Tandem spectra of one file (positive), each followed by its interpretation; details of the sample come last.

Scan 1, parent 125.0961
55.0545	12	C4H7+ (loss of C4H6O)
57.0338	4	C3H5O+ (loss of C5H8)
69.0336	8	C4H5O+ (loss of C4H8)
69.0700	6	C5H9+ (loss of C3H4O)
79.0542	18	C6H7+ (loss of C2H6O)
80.0494	5
81.0699	17	C6H9+ (loss of C2H4O)
83.0491	56	C5H7O+ (loss of C3H6)
83.0855	4	C6H11+ (loss of C2H2O)
84.9596	4
91.0541	4	C7H7+ (loss of CH6O)
97.0285	5
97.0648	13	C6H9O+ (loss of C2H4)
97.1012	5	C7H13+ (loss of CO)
98.0602	3
105.0698	5
107.0854	73	C8H11+ (loss of H2O)
108.0443	4
108.0886	5
109.0648	3	C7H9O+ (loss of CH4)
111.0440	5
125.0960	100	precursor
Result: The ion is C8H13O+. Likely class: Organooxygen compounds. RT = 2.6 min

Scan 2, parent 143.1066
55.0181	6	C3H3O+ (loss of C5H12O)
55.0545	67	C4H7+ (loss of C4H8O2)
67.0543	7	C5H7+ (loss of C3H8O2)
69.0335	12	C4H5O+ (loss of C4H10O)
69.0699	14	C5H9+ (loss of C3H6O2)
71.0491	20	C4H7O+ (loss of C4H8O)
79.0541	8	C6H7+ (loss of C2H8O2)
81.0698	17	C6H9+ (loss of C2H6O2)
83.0490	10	C5H7O+ (loss of C3H8O)
83.0854	59	C6H11+ (loss of C2H4O2)
85.0647	13	C5H9O+ (loss of C3H6O)
87.0440	6	C4H7O2+ (loss of C4H8)
97.0647	14	C6H9O+ (loss of C2H6O)
97.1011	100	C7H13+ (loss of CH2O2)
98.0600	14
98.1044	8
107.0854	23	C8H11+ (loss of 2 H2O)
120.0234	39
125.0232	19
125.0596	5
125.0959	47	C8H13O+ (loss of H2O)
143.1066	11	precursor
Result: The ion is C8H15O2+. Possibly formed in the source. RT = 2.9 min

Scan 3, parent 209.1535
69.0335	22	C4H5O+ (loss of C9H16O)
71.0491	38	C4H7O+ (loss of C9H14O)
81.0698	23	C6H9+ (loss of C7H12O2)
83.0491	34	C5H7O+ (loss of C8H14O)
93.0698	41	C7H9+ (loss of C6H12O2)
99.0440	100	C5H7O2+ (loss of C8H14)
99.0804	38	C6H11O+ (loss of C7H10O)
107.0854	25	C8H11+ (loss of C5H10O2)
109.0647	21	C7H9O+ (loss of C6H12O)
109.1011	27	C8H13+ (loss of C5H8O2)
111.0804	25	C7H11O+ (loss of C6H10O)
121.1011	24	C9H13+ (loss of C4H8O2)
123.0803	74	C8H11O+ (loss of C5H10O)
125.0960	74	C8H13O+ (loss of C5H8O)
127.0752	23	C7H11O2+ (loss of C6H10)
133.1011	50	C10H13+ (loss of C3H8O2)
149.0960	30	C10H13O+ (loss of C3H8O)
151.1116	57	C10H15O+ (loss of C3H6O)
153.0908	69	C9H13O2+ (loss of C4H8)
173.1324	28	C13H17+ (loss of 2 H2O)
191.1429	28	C13H19O+ (loss of H2O)
209.1533	50	precursor
Result: The ion is C13H21O2+. RT = 3.0 min

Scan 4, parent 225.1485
71.0491	24	C4H7O+ (loss of C9H14O2)
85.0647	44	C5H9O+ (loss of C8H12O2)
93.0698	18	C7H9+ (loss of C6H12O3)
95.0491	28	C6H7O+ (loss of C7H14O2)
97.0647	31	C6H9O+ (loss of C7H12O2)
99.0440	76	C5H7O2+ (loss of C8H14O)
107.0854	27	C8H11+ (loss of C5H10O3)
109.0648	23	C7H9O+ (loss of C6H12O2)
111.0803	19	C7H11O+ (loss of C6H10O2)
119.0855	25	C9H11+ (loss of C4H10O3)
121.1011	25	C9H13+ (loss of C4H8O3)
123.0803	37	C8H11O+ (loss of C5H10O2)
125.0960	27	C8H13O+ (loss of C5H8O2)
137.0960	27	C9H13O+ (loss of C4H8O2)
149.0960	51	C10H13O+ (loss of C3H8O2)
161.0959	24	C11H13O+ (loss of C2H8O2)
165.0909	19	C10H13O2+ (loss of C3H8O)
179.1064	29	C11H15O2+ (loss of C2H6O)
189.1272	34	C13H17O+ (loss of 2 H2O)
207.1011	26
207.1377	100	C13H19O2+ (loss of H2O)
225.1469	29	precursor
Result: Ion C13H21O3+, likely [M+H]+ of C13H20O3; structure open. RT = 3.0 min

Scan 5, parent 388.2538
89.0596	100	C4H9O2+ from *CCOCCO
133.0858	65	C6H13O3+ from *CCOCCOCCO
177.1120	22	C8H17O4+ from *CCOCCOCCOCCO
371.2271	33	C16H35O9+ (loss of NH3)
372.2306	5
Result: [M+NH4]+ of C16H34O9: Octaethylene glycol, OCCOCCOCCOCCOCCOCCOCCOCCO. RT = 2.7 min.
Ranked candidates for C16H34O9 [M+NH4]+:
Octaethylene glycol, OCCOCCOCCOCCOCCOCCOCCOCCO: 91%
other: 9%

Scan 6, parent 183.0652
72.9371	4
95.0491	51	C6H7O+ (loss of C3H4O3)
95.0854	7	C7H11+ (loss of C2O4)
99.0440	6	C5H7O2+ (loss of C4H4O2)
113.9636	24
123.0439	100	C7H7O2+ (loss of C2H4O2)
123.0802	10
124.0473	4
125.0596	6	C7H9O2+ (loss of C2H2O2)
131.9742	15
137.0960	7
140.0467	21	C7H8O3+•
141.0909	5
141.9585	7
155.0701	42	C8H11O3+ (loss of CO)
159.9690	11
165.0909	11
183.0652	13	precursor
Result: Ion C9H11O4+, likely [M+H]+ of C9H10O4; structure open. RT = 2.7 min.
Ranked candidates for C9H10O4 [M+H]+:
Syringaldehyde, COc1cc(C=O)cc(OC)c1O: 28%
5-hydroxy-2,4-dimethoxybenzaldehyde, COc1cc(OC)c(C=O)cc1O: 3%
4-hydroxy-2,5-dimethoxybenzaldehyde, COc1cc(C=O)c(OC)cc1O: 3%
other: 66%

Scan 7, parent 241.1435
71.0492	18	C4H7O+ (loss of C9H14O3)
81.0699	13	C6H9+ (loss of C7H12O4)
93.0698	14	C7H9+ (loss of C6H12O4)
95.0491	18	C6H7O+ (loss of C7H14O3)
95.0854	15	C7H11+ (loss of C6H10O4)
97.0648	15	C6H9O+ (loss of C7H12O3)
99.0440	100	C5H7O2+ (loss of C8H14O2)
107.0854	34	C8H11+ (loss of C5H10O4)
109.0648	14	C7H9O+ (loss of C6H12O3)
111.0804	15	C7H11O+ (loss of C6H10O3)
121.1010	12	C9H13+ (loss of C4H8O4)
123.0803	23	C8H11O+ (loss of C5H10O3)
125.0597	12	C7H9O2+ (loss of C6H12O2)
125.0960	40	C8H13O+ (loss of C5H8O3)
135.0805	14	C9H11O+ (loss of C4H10O3)
163.1116	17	C11H15O+ (loss of C2H6O3)
177.0911	12	C11H13O2+ (loss of C2H8O2)
177.1270	12	C12H17O+ (loss of CH2O2 + H2O)
181.0854	13	C10H13O3+ (loss of C3H8O)
205.1220	29	C13H17O2+ (loss of 2 H2O)
223.1321	36	C13H19O3+ (loss of H2O)
241.1405	20	precursor
Result: Ion C13H21O4+, likely [M+H]+ of C13H20O4; structure open. RT = 3.0 min

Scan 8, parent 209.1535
69.0335	44	C4H5O+ (loss of C9H16O)
71.0491	53	C4H7O+ (loss of C9H14O)
93.0698	58	C7H9+ (loss of C6H12O2)
95.0854	43	C7H11+ (loss of C6H10O2)
99.0440	78	C5H7O2+ (loss of C8H14)
99.0804	46	C6H11O+ (loss of C7H10O)
107.0854	50	C8H11+ (loss of C5H10O2)
109.0647	46	C7H9O+ (loss of C6H12O)
121.0646	42	C8H9O+ (loss of C5H12O)
121.1010	51	C9H13+ (loss of C4H8O2)
123.0803	100	C8H11O+ (loss of C5H10O)
125.0596	63	C7H9O2+ (loss of C6H12)
133.1011	58	C10H13+ (loss of C3H8O2)
149.0596	46
149.0959	68	C10H13O+ (loss of C3H8O)
151.1116	93	C10H15O+ (loss of C3H6O)
153.0908	49	C9H13O2+ (loss of C4H8)
163.1116	50	C11H15O+ (loss of C2H6O)
177.0546	48
191.1064	53
191.1429	45	C13H19O+ (loss of H2O)
209.1529	86	precursor
Result: The ion is C13H21O2+. RT = 3.1 min

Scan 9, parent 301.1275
55.0545	12	C4H7+
58.0654	15
67.0543	28	C5H7+
71.0491	51	C4H7O+
81.0698	15	C6H9+
83.0490	15	C5H7O+
85.0647	18	C5H9O+
87.0440	19	C4H7O2+
95.0491	13	C6H7O+
95.0855	10	C7H11+
97.0647	9	C6H9O+
99.0440	100	C5H7O2+
101.0597	46	C5H9O2+
111.0439	43	C6H7O2+ (loss of C8H14O5)
113.0596	20	C6H9O2+ (loss of C8H12O5)
115.0389	14	C5H7O3+ (loss of C9H14O4)
129.0545	34	C6H9O3+ (loss of C8H12O4)
139.0753	9	C8H11O2+ (loss of C6H10O5)
147.0651	18	C6H11O4+ (loss of C8H10O3)
155.1064	10	C9H15O2+ (loss of C5H6O5)
185.0808	11	C9H13O4+ (loss of C5H8O3)
301.1276	74	precursor
Result: Best ion formula, uncertain: C14H21O7+. RT = 3.0 min

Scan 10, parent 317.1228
57.0337	7	C3H5O+
69.0699	34	C5H9+
73.0284	5	C3H5O2+
73.0647	4	C4H9O+
79.0542	8	C6H7+
86.0963	8
87.0441	5	C4H7O2+
97.0647	20	C6H9O+
101.0233	30	C4H5O3+
101.0596	8	C5H9O2+
111.0440	6	C6H7O2+
115.0752	10	C6H11O2+
125.0596	12	C7H9O2+ (loss of C7H12O6)
129.0545	6	C6H9O3+ (loss of C8H12O5)
143.0701	100	C7H11O3+ (loss of C7H10O5)
149.0595	7	C9H9O2+ (loss of C5H12O6)
161.0807	30	C7H13O4+ (loss of C7H8O4)
175.0600	25	C7H11O5+ (loss of C7H10O3)
199.0964	11	C10H15O4+ (loss of C4H6O4)
217.1066	39	C10H17O5+ (loss of C4H4O3)
299.1115	6	C14H19O7+ (loss of H2O)
317.1218	32	precursor
Result: The ion is C14H21O8+. RT = 3.1 min

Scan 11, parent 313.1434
91.0541	100	C7H7+
149.0232	41	C8H5O3+ (loss of C11H16O)
151.0388	20	C8H7O3+ (loss of C11H14O)
209.1170	7	C12H17O3+ (loss of C7H4O)
235.1324	4
253.1431	7
Result: The ion is C19H21O4+. Likely class: Benzene and substituted derivatives. RT = 3.1 min

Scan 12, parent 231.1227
55.0545	14	C4H7+ (loss of C7H12O5)
57.0337	12	C3H5O+ (loss of C8H14O4)
69.0699	13	C5H9+ (loss of C6H10O5)
83.0854	100	C6H11+ (loss of C5H8O5)
93.0698	6	C7H9+ (loss of C4H10O5)
95.0854	5	C7H11+ (loss of C4H8O5)
111.0803	59	C7H11O+ (loss of C4H8O4)
121.0647	4	C8H9O+ (loss of C3H10O4)
129.0909	14	C7H13O2+ (loss of C4H6O3)
139.0752	10	C8H11O2+ (loss of C3H8O3)
157.0857	32	C8H13O3+ (loss of C3H6O2)
175.0963	93	C8H15O4+ (loss of C3H4O)
196.1330	6
213.1117	39	C11H17O4+ (loss of H2O)
214.1436	14
231.1220	71	precursor
Result: The ion is C11H19O5+. RT = 2.8 min

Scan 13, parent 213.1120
81.0698	21	C6H9+ (loss of C5H8O4)
85.0647	17	C5H9O+ (loss of C6H8O3)
91.0541	15	C7H7+ (loss of C4H10O4)
93.0698	19	C7H9+ (loss of C4H8O4)
95.0854	20	C7H11+ (loss of C4H6O4)
97.0646	18	C6H9O+ (loss of C5H8O3)
107.0854	33	C8H11+ (loss of C3H6O4)
121.1011	35	C9H13+ (loss of C2H4O4)
125.0596	14	C7H9O2+ (loss of C4H8O2)
125.0960	37	C8H13O+ (loss of C3H4O3)
131.0855	39	C10H11+ (loss of CH6O4)
133.1010	19	C10H13+ (loss of CH4O4)
135.0802	21	C9H11O+ (loss of C2H6O3)
139.1116	26	C9H15O+ (loss of C2H2O3)
149.0960	63	C10H13O+ (loss of CH2O2 + H2O)
151.1116	22	C10H15O+ (loss of CH2O3)
153.0908	100	C9H13O2+ (loss of C2H4O2)
167.0700	15	C9H11O3+ (loss of C2H6O)
167.1065	69	C10H15O2+ (loss of CH2O2)
177.0909	32	C11H13O2+ (loss of 2 H2O)
195.1014	96	C11H15O3+ (loss of H2O)
213.1108	59	precursor
Result: The ion is C11H17O4+. RT = 3.1 min

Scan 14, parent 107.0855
65.0387	6	C5H5+ (loss of C3H6)
67.0543	6	C5H7+ (loss of C3H4)
79.0542	80	C6H7+ (loss of C2H4)
80.0495	5
91.0542	73	C7H7+ (loss of CH4)
95.0490	4
105.0699	34
107.0855	100	precursor
Result: The ion is C8H11+. Possibly formed in the source. RT = 2.6 min

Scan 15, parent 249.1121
83.0854	7	C6H11+ (loss of C8H6O4)
111.0803	5	C7H11O+ (loss of C7H6O3)
129.0697	4	C10H9+ (loss of C4H8O4)
131.0854	8	C10H11+ (loss of C4H6O4)
143.0854	2	C11H11+ (loss of C3H6O4)
157.0494	5	C7H9O4+ (loss of C7H8)
157.0646	4	C11H9O+ (loss of C3H8O3)
157.0858	2	C8H13O3+ (loss of C6H4O)
159.0802	17	C11H11O+ (loss of C3H6O3)
161.0958	6	C11H13O+ (loss of C3H4O3)
171.0802	4	C12H11O+ (loss of C2H6O3)
175.0963	8
187.0752	16	C12H11O2+ (loss of C2H6O2)
189.0908	9	C12H13O2+ (loss of C2H4O2)
199.0751	2	C13H11O2+ (loss of CH6O2)
204.0780	8	C12H12O3+•
213.1116	8
216.0777	3	C13H12O3+•
221.1168	3	C13H17O3+ (loss of CO)
231.1011	7	C14H15O3+ (loss of H2O)
231.1226	5
249.1118	100	precursor
Result: The ion is C14H17O4+. RT = 2.9 min

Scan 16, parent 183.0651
95.0490	51	C6H7O+ (loss of C3H4O3)
113.9636	5
123.0439	100	C7H7O2+ (loss of C2H4O2)
123.0800	6
124.0473	5
137.0959	7
140.0466	21	C7H8O3+•
155.0700	42	C8H11O3+ (loss of CO)
165.0908	7
183.0654	14	precursor
Result: The ion is C9H11O4+. RT = 2.8 min

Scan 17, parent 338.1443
57.0337	8	C3H5O+
75.0441	5	C3H7O2+
83.0490	6	C5H7O+
87.0440	19	C4H7O2+
93.0546	6	C3H9O3+
99.0439	5	C5H7O2+
101.0233	15	C4H5O3+
101.0597	16	C5H9O2+
111.0439	26	C6H7O2+
115.0389	29	C5H7O3+
123.0802	5	C8H11O+
129.0545	20	C6H9O3+
145.0496	6	C6H9O4+ (loss of C7H15NO5)
147.0652	11	C6H11O4+ (loss of C7H13NO5)
171.0652	9	C8H11O4+ (loss of C5H13NO5)
175.0599	42	C7H11O5+ (loss of C6H13NO4)
185.0808	22	C9H13O4+ (loss of C4H11NO5)
189.0757	60	C8H13O5+ (loss of C5H11NO4)
203.0912	51	C9H15O5+ (loss of C4H9NO4)
285.0964	6	C13H17O7+ (loss of 2 H2O + NH3)
303.1070	100	C13H19O8+ (loss of H2O + NH3)
304.1104	7
Result: Ion C13H24NO9+, likely [M+NH4]+ of C13H20O9; structure open. RT = 2.6 min

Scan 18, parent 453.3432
96.0807	8	C6H10N+
113.1072	4	C6H13N2+
114.0912	25	C6H12NO+
209.1646	29	C12H21N2O+
210.1679	3
226.1912	10	C12H24N3O+
227.1751	4	C12H23N2O2+
228.1592	10	C12H22NO3+
322.2483	31	C18H32N3O2+ (loss of C6H13NO2)
323.2527	4
339.2747	4	C18H35N4O2+ (loss of C6H10O2)
340.2579	5	C18H34N3O3+ (loss of C6H11NO)
435.3323	55	C24H43N4O3+ (loss of H2O)
436.3354	10
453.3428	100	precursor
Result: The ion is C24H45N4O4+. Likely class: Lactams. RT = 3.1 min

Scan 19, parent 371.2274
87.0440	4	C4H7O2+
89.0596	100	C4H9O2+ from *CCOCCO
133.0858	54	C6H13O3+ from *CCOCCOCCO
177.1119	14	C8H17O4+ from *CCOCCOCCOCCO
371.2279	6	precursor
Result: [M+H]+ of C16H34O9: Octaethylene glycol, OCCOCCOCCOCCOCCOCCOCCOCCO. Likely class: Organooxygen compounds. RT = 2.7 min.
Ranked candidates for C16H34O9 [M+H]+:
Octaethylene glycol, OCCOCCOCCOCCOCCOCCOCCOCCO: 92%
other: 8%

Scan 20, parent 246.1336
55.0545	23	C4H7+ (loss of C7H13NO5)
72.0808	100	C4H10N+ (loss of C7H10O5)
83.0491	20	C5H7O+ (loss of C6H13NO4)
83.0854	53	C6H11+ (loss of C5H9NO5)
90.0550	23	C3H8NO2+ (loss of C8H12O3)
100.0757	31	C5H10NO+ (loss of C6H10O4)
101.0597	62	C5H9O2+ (loss of C6H11NO3)
111.0440	57	C6H7O2+ (loss of C5H13NO3)
111.0803	25	C7H11O+ (loss of C4H9NO4)
114.0913	47	C6H12NO+ (loss of C5H8O4)
123.0804	21	C8H11O+ (loss of C3H9NO4)
128.0705	41	C6H10NO2+ (loss of C5H10O3)
129.0546	35	C6H9O3+ (loss of C5H11NO2)
169.0858	63	C9H13O3+ (loss of C2H7NO2)
175.0966	39	C8H15O4+ (loss of C3H5NO)
182.1174	29	C10H16NO2+ (loss of CH2O2 + H2O)
183.1017	35	C10H15O3+ (loss of CH5NO2)
200.1280	72	C10H18NO3+ (loss of CH2O2)
211.1317	27
228.1231	41	C11H18NO4+ (loss of H2O)
229.1056	43
246.1347	21	precursor
Result: Ion C11H20NO5+, likely [M+H]+ of C11H19NO5; structure open. RT = 2.7 min

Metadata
Source given for the study: built environment
MS platform: Q Exactive
Sample metadata: material: metal surface swab; method: C18 positive ESI Q Exactive Plus; setting: office building; extract: 50% ethanol; surface location: stair_handrail
Data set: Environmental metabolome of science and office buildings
